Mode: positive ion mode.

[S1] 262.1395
strong (>30%): 84.081 [C5H10N+] 129.102 [C6H13N2O+] 130.086 [C6H12NO2+] 147.113 [C6H15N2O2+] 262.139 [C10H20N3O5+ precursor]
medium (5-30%): 85.028 88.039 [C3H6NO2+] 101.107 [C5H13N2+] 141.993 168.050 198.062 209.091 [C10H13N2O3+ loss of 2 H2O + NH3] 216.072 244.066 245.114
weak (<5%): 84.044 165.988 226.118 [C10H16N3O3+ loss of 2 H2O]
Result: [M+H]+ of C10H19N3O5. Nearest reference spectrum Alpha-Aspartyl-lysine, NCCCCC(NC(=O)C(N)CC(=O)O)C(=O)O; the fit is partial, so an isomer is as likely. Class: Carboxylic acids and derivatives. Retention 14 s.

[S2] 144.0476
strong (>30%): 85.029 98.060 [C5H8NO+ loss of CH2S] 128.071 144.048 [C6H10NOS+ precursor]
medium (5-30%): 58.066 [C3H8N+ loss of C3H2OS] 70.066 [C4H8N+ loss of C2H2OS] 82.065 [C5H8N+ loss of CH2OS] 84.044 [C4H6NO+ loss of C2H4S] 84.081 [C5H10N+ loss of COS] 95.013 99.044 113.029 126.037 [C6H8NS+ loss of H2O]
weak (<5%): 55.018 55.055 99.063 100.076 129.078
Result: Likely formula C6H9NOS ([M+H]+, ion C6H10NOS+). (p = 0.90). Retention 15 s.
Possible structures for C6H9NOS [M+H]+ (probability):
  2-Propionyl-2-thiazoline, CCC(=O)C1=NCCS1 0.27
  something else 0.73

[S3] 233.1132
strong (>30%): 72.081 [C4H10N+] 86.096 [C5H12N+] 88.039 [C3H6NO2+] 118.086 [C5H12NO2+] 127.087 [C6H11N2O+] 152.071 [C8H10NO2+ loss of CH7NO3] 187.108 [C8H15N2O3+ loss of CH2O2]
medium (5-30%): 99.092 [C5H11N2+] 132.077 142.086 [C7H12NO2+ loss of C2H5NO3] 169.097 [C8H13N2O2+ loss of CH2O2 + H2O] 173.092 [C7H13N2O3+ loss of C2H4O2] 186.968 187.916 191.935 198.076 [C9H12NO4+ loss of H2O + NH3] 200.084 233.112 [C9H17N2O5+ precursor]
Result: Likely formula C9H16N2O5 ([M+H]+, ion C9H17N2O5+). Likely class: Carboxylic acids and derivatives. (p = 0.98). Retention 22 s.
Possible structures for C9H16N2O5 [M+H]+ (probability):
  Aspartyl-Valine, CC(C)C(NC(=O)C(N)CC(=O)O)C(=O)O 0.18
  something else 0.82

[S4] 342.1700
strong (>30%): 70.065 [C4H8N+] 104.107 [C5H14NO+] 184.073 [C9H12O4+•] 199.108 227.102
medium (5-30%): 86.096 [C5H12N+] 88.977 116.071 [C5H10NO2+] 201.078 302.763 342.166
Result: Level 4: C20H24NO4+. Retention 27 s.

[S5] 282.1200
strong (>30%): 120.081 [C8H10N+] 150.077 [C6H8N5+]
medium (5-30%): 121.084 136.061 [C5H6N5+] 282.119 [C11H16N5O4+ precursor]
weak (<5%): 74.060 [C3H8NO+] 154.942 172.952
Result: Ion formula C11H16N5O4+; adduct and structure open. Likely class: Purine nucleosides. (p = 1.00). Retention 27 s.

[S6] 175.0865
strong (>30%): 60.056 70.065 [C4H8N+] 116.071 130.065 [C9H8N+ loss of CH3NO] 132.044 [C8H6NO+ loss of C2H5N] 158.060 [C10H8NO+ loss of NH3] 175.087 [C10H11N2O+ precursor]
medium (5-30%): 94.065 [C6H8N+ loss of C4H3NO] 130.097 157.076 [C10H9N2+ loss of H2O] 158.092
weak (<5%): 72.081 112.087 159.064
Result: Ion formula C10H11N2O+; adduct and structure open. May be an in-source fragment. (p = 0.99). Retention 31 s.

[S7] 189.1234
strong (>30%): 86.096 [C5H12N+] 98.060 [C5H8NO+ loss of C3H9NO2] 132.102 [C6H14NO2+ loss of C2H3NO]
medium (5-30%): 86.006 86.060 [C4H8NO+] 103.890 105.001 126.037 132.011 143.118 [C7H15N2O+ loss of CH2O2] 144.048 162.057
Result: Likely formula C8H16N2O3 ([M+H]+, ion C8H17N2O3+). Likely class: Carboxylic acids and derivatives. (p = 1.00). Retention 35 s.
Possible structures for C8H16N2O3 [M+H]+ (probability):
  Gly-Leu, CC(C)CC(NC(=O)CN)C(=O)O 0.40
  Gly-Ile, CCC(C)C(NC(=O)CN)C(=O)O 0.06
  something else 0.54

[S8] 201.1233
strong (>30%): 86.096 [C5H12N+]
medium (5-30%): 73.029 [C3H5O2+] 88.039 [C3H6NO2+] 96.081 [C6H10N+] 98.024 [C4H4NO2+] 100.039 [C4H6NO2+] 113.107 [C6H13N2+ loss of C3H4O3] 138.091 [C8H12NO+ loss of CH5NO2] 141.102 [C7H13N2O+ loss of C2H4O2] 142.086 [C7H12NO2+ loss of C2H5NO] 156.102 [C8H14NO2+ loss of CH3NO] 183.112 [C9H15N2O2+ loss of H2O] 184.097 [C9H14NO3+ loss of NH3] 201.123 [C9H17N2O3+ precursor]
weak (<5%): 85.040 [C3H5N2O+] 124.076 155.975 178.970
Result: Ion formula C9H17N2O3+; adduct and structure open. (p = 0.98). Retention 36 s.

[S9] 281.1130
strong (>30%): 88.039 [C3H6NO2+] 120.081 [C8H10N+ phenylalanine immonium] 166.086 [C9H12NO2+] 200.071 [C12H10NO2+ loss of CH7NO3]
medium (5-30%): 91.054 [C7H7+ benzyl/tropylium] 175.087 [C10H11N2O+] 221.093 [C11H13N2O3+ (piece *C(N)C(O)=NC(Cc1ccccc1)C(=O)O)] 235.107 [C12H15N2O3+ loss of CH2O2] 246.076 [C13H12NO4+ loss of H2O + NH3]
weak (<5%): 70.029 [C3H4NO+] 172.076 [C11H10NO+] 217.098 [C12H13N2O2+ loss of CH2O2 + H2O] 263.103 [C13H15N2O4+ loss of H2O]
Result: Neutral formula C13H16N2O5 ([M+H]+); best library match Asp-Phe, SMILES NC(CC(=O)O)C(O)=NC(Cc1ccccc1)C(=O)O. No standard was run, so an isomer is possible. Class: Carboxylic acids and derivatives. Retention 58 s.

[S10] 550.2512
strong (>30%): 70.065 [C4H8N+] 187.108 [C8H15N2O3+]
medium (5-30%): 120.081 [C8H10N+] 235.108 [C12H15N2O3+] 263.102 [C13H15N2O4+] 288.155 [C12H22N3O5+]
weak (<5%): 74.060 188.111
Result: Ion formula C25H36N5O9+; adduct and structure open. Likely class: Polypeptides. (p = 0.97). Retention 135 s.

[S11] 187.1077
strong (>30%): 70.065 [C4H8N+]
medium (5-30%): 88.022 164.908 187.108 [C8H15N2O3+ precursor]
weak (<5%): 55.935 72.081 [C4H10N+] 101.017
Result: Likely formula C8H14N2O3 ([M+H]+, ion C8H15N2O3+). Likely class: Carboxylic acids and derivatives. (p = 0.94). Retention 135 s.
Possible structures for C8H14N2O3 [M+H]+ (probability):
  H-pro-ala-oh, CC(NC(=O)C1CCCN1)C(=O)O 0.41
  something else 0.59

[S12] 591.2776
strong (>30%): 70.065 [C4H8N+] 72.081 [C4H10N+] 185.092 [C8H13N2O3+] 213.087 [C9H13N2O4+]
medium (5-30%): 93.997 196.061 [C9H10NO4+] 204.873 263.103 280.128 312.155 [C14H22N3O5+] 394.114 [C18H20NO9+] 534.389
weak (<5%): 78.881 142.065 [C10H8N+]
Result: Likely formula C27H38N6O9 ([M+H]+, ion C27H39N6O9+). (p = 0.96). Retention 167 s.

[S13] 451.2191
strong (>30%): 120.081 [C8H10N+]
medium (5-30%): 86.096 [C5H12N+] 132.102 [C6H14NO2+] 201.125 205.097 [C11H13N2O2+] 229.120 247.129 [C10H19N2O5+] 320.124 [C15H18N3O5+]
weak (<5%): 68.934 92.987 159.967 207.112 [C11H15N2O2+] 395.209
Result: Likely formula C21H30N4O7 ([M+H]+, ion C21H31N4O7+). Likely class: Polypeptides. (p = 0.98). Retention 168 s.
Possible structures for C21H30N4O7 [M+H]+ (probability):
  CC(C)CC(NC(=O)C(CC(=O)O)NC(=O)CNC(=O)C(N)Cc1ccccc1)C(=O)O (in silico) 0.07
  CCC(C)C(NC(=O)C(CC(=O)O)NC(=O)CNC(=O)C(N)Cc1ccccc1)C(=O)O (in silico) 0.03
  something else 0.90

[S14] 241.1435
strong (>30%): 57.034 [C3H5O+] 79.054 [C6H7+] 83.086 [C6H11+] 93.070 [C7H9+] 121.101 [C9H13+]
medium (5-30%): 55.055 [C4H7+] 67.054 [C5H7+] 71.013 [C3H3O2+] 81.034 [C5H5O+] 81.070 [C6H9+] 91.054 [C7H7+] 95.086 [C7H11+] 107.086 [C8H11+] 131.086 [C10H11+] 139.112 [C9H15O+] 149.096 [C10H13O+ loss of C3H8O3] 167.106 [C10H15O2+ loss of C3H6O2] 241.143 [C13H21O4+ precursor]
Result: Ion formula C13H21O4+; adduct and structure open. (p = 0.99). Retention 203 s.

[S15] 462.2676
strong (>30%): 126.022 [C2H8NO3S+] 159.117 [C12H15+] 161.132 [C12H17+] 319.241 [C24H31+] 337.252 [C24H33O+] 462.269 [C26H40NO4S+ precursor]
medium (5-30%): 81.070 [C6H9+] 105.070 [C8H9+] 131.085 145.101 [C11H13+] 147.117 [C11H15+] 175.148 [C13H19+] 185.133 [C14H17+] 199.148 [C15H19+] 208.064 [C7H14NO4S+] 213.164 [C16H21+] 223.148 [C17H19+] 227.179 [C17H23+]
Result: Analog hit: taurohyocholic acid | CC(CCC(=O)NCCS(=O)(=O)O)C1CCC2C3C(O)C(O)C4CC(O)CCC4(C)C3CCC12C | [M+H-2H2O]+ | delta -18.0106 | -H2O. Ion formula C26H40NO4S+. The link is tentative. Retention 235 s.

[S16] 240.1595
strong (>30%): 142.086 [C7H12NO2+ loss of C6H10O] 194.153 [C12H20NO+ loss of CH2O2] 240.159 [C13H22NO3+ precursor]
medium (5-30%): 71.086 [C5H11+] 99.080 [C6H11O+] 209.117 [C12H17O3+ loss of CH5N]
weak (<5%): 50.076 70.065 [C4H8N+] 97.030 147.141
Result: Likely formula C13H21NO3 ([M+H]+, ion C13H22NO3+). Likely class: Carboxylic acids and derivatives. (p = 0.71). Retention 238 s.

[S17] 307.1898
strong (>30%): 289.180 [C18H25O3+ loss of H2O] 307.190 [C18H27O4+ precursor]
medium (5-30%): 83.085 [C6H11+] 95.049 [C6H7O+] 107.085 [C8H11+] 131.085 [C10H11+] 135.081 [C9H11O+] 271.170
weak (<5%): 79.055 [C6H7+] 81.070 [C6H9+] 107.050 [C7H7O+] 119.085 [C9H11+] 125.096 [C8H13O+] 137.096 [C9H13O+] 149.097 [C10H13O+] 159.081 [C11H11O+] 163.112 [C11H15O+] 227.141
Result: Ion formula C18H27O4+; adduct and structure open. (p = 0.98). Retention 260 s.

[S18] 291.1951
strong (>30%): 119.086 [C9H11+] 135.081 [C9H11O+] 273.185 [C18H25O2+ loss of H2O] 291.195 [C18H27O3+ precursor]
medium (5-30%): 67.055 [C5H7+] 79.054 [C6H7+] 81.070 [C6H9+] 91.054 [C7H7+] 93.070 [C7H9+] 95.085 [C7H11+] 105.070 [C8H9+] 107.086 [C8H11+] 117.070 [C9H9+] 131.085 [C10H11+] 145.101 [C11H13+] 147.081 [C10H11O+] 149.096 [C10H13O+] 161.096 [C11H13O+]
Result: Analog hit: FA 18:2;O3 | [M+H-2H2O]+ | delta -2.0157 | -H2. That gives C18H27O3+. The formula is firmer than the structure. Retention 291 s.

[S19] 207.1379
strong (>30%): 84.960 93.070 [C7H9+] 115.964 147.117 [C11H15+ loss of C2H4O2] 171.117 [C13H15+ loss of 2 H2O] 207.138 [C13H19O2+ precursor]
medium (5-30%): 67.055 [C5H7+] 79.054 [C6H7+] 81.070 [C6H9+] 91.054 [C7H7+] 105.070 [C8H9+] 107.086 [C8H11+] 119.085 [C9H11+ loss of C4H8O2] 129.070 [C10H9+ loss of C3H10O2] 133.101 [C10H13+ loss of C3H6O2] 133.974 161.132 [C12H17+ loss of CH2O2] 189.127 [C13H17O+ loss of H2O]
Result: Ion formula C13H19O2+; adduct and structure open. (p = 1.00). Retention 291 s.

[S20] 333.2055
strong (>30%): 87.044 [C4H7O2+] 105.070 [C8H9+] 315.195 [C20H27O3+ loss of H2O] 333.206 [C20H29O4+ precursor]
medium (5-30%): 71.049 [C4H7O+] 71.086 [C5H11+] 93.070 [C7H9+] 99.080 [C6H11O+] 111.044 [C6H7O2+] 129.070 [C10H9+] 133.065 [C9H9O+] 157.101 [C12H13+] 199.111 203.143 [C14H19O+] 219.174 [C15H23O+] 273.185 [C18H25O2+ loss of C2H4O2] 287.201 [C19H27O2+ loss of CH2O2] 297.184 [C20H25O2+ loss of 2 H2O]
Result: Ion formula C20H29O4+; adduct and structure open. (p = 1.00). Retention 298 s.

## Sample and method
Organism or sample type: Mus musculus
Mass spectrometer: Q Exactive
This injection: method: C18 reverse phase, positive ESI, Q Exactive; sex: female; material: kidney; extract: methanol-water (1:1)
Study: ABX 3D Mouse Plates 17-21
Repository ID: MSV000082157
